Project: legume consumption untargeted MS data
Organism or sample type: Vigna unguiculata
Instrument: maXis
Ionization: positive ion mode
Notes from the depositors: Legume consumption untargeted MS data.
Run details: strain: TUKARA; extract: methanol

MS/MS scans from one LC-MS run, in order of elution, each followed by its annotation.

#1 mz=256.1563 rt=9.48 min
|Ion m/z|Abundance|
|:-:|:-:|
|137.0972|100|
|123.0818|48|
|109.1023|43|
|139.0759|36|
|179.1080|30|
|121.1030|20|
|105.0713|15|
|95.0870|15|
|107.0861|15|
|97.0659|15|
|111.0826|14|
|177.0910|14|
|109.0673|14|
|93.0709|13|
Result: Composition C13H22NO4+; not identified further.
Peak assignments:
- 93.0709: C7H9+ loss of C6H13NO4
- 95.0870: C7H11+ loss of C6H11NO4
- 97.0659: C6H9O+ loss of C7H13NO3
- 105.0713: C8H9+ loss of C5H13NO4
- 107.0861: C8H11+ loss of C5H11NO4
- 109.0673: C7H9O+ loss of C6H13NO3
- 109.1023: C8H13+ loss of C5H9NO4
- 111.0826: C7H11O+ loss of C6H11NO3
- 121.1030: C9H13+ loss of C4H9NO4
- 137.0972: C9H13O+ loss of C4H9NO3
- 139.0759: C8H11O2+ loss of C5H11NO2
- 177.0910: C11H13O2+ loss of C2H9NO2
- 179.1080: C11H15O2+ loss of C2H7NO2

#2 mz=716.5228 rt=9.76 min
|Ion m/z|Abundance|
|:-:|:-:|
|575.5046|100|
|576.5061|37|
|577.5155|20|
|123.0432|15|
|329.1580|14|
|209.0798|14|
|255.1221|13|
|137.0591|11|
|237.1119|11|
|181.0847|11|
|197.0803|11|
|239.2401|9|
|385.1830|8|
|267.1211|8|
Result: PE 34:2, C39H74NO8P, [M+H]+; phosphatidylethanolamine by its class-specific fragments.
Peak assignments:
- 239.2401: C16H31O+
- 267.1211: C21H15+

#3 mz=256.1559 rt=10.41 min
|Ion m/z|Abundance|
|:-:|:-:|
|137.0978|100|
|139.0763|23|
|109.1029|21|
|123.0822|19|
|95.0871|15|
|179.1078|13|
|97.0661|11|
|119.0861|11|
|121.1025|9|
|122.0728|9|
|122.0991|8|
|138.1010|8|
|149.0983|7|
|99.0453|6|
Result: Composition C13H22NO4+; not identified further.
Peak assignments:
- 95.0871: C7H11+ loss of C6H11NO4
- 97.0661: C6H9O+ loss of C7H13NO3
- 99.0453: C5H7O2+ loss of C8H15NO2
- 109.1029: C8H13+ loss of C5H9NO4
- 119.0861: C9H11+ loss of C4H11NO4
- 121.1025: C9H13+ loss of C4H9NO4
- 122.0991: C8H12N+ loss of C5H10O4
- 137.0978: C9H13O+ loss of C4H9NO3
- 139.0763: C8H11O2+ loss of C5H11NO2
- 149.0983: C10H13O+ loss of C3H9NO3
- 179.1078: C11H15O2+ loss of C2H7NO2

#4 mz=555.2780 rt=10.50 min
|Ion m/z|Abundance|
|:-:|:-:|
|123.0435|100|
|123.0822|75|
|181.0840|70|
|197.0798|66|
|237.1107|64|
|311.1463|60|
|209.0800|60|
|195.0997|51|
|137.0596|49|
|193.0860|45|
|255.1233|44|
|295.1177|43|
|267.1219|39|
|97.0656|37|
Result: No annotation.

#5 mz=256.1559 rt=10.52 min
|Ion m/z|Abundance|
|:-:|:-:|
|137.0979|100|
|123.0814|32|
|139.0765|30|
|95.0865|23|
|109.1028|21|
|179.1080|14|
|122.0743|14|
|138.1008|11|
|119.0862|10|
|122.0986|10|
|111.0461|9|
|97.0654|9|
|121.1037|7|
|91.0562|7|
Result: Composition C13H22NO4+; not identified further.
Peak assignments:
- 91.0562: C7H7+ loss of C6H15NO4
- 95.0865: C7H11+ loss of C6H11NO4
- 97.0654: C6H9O+ loss of C7H13NO3
- 109.1028: C8H13+ loss of C5H9NO4
- 111.0461: C6H7O2+ loss of C7H15NO2
- 119.0862: C9H11+ loss of C4H11NO4
- 121.1037: C9H13+ loss of C4H9NO4
- 122.0986: C8H12N+ loss of C5H10O4
- 137.0979: C9H13O+ loss of C4H9NO3
- 139.0765: C8H11O2+ loss of C5H11NO2
- 179.1080: C11H15O2+ loss of C2H7NO2
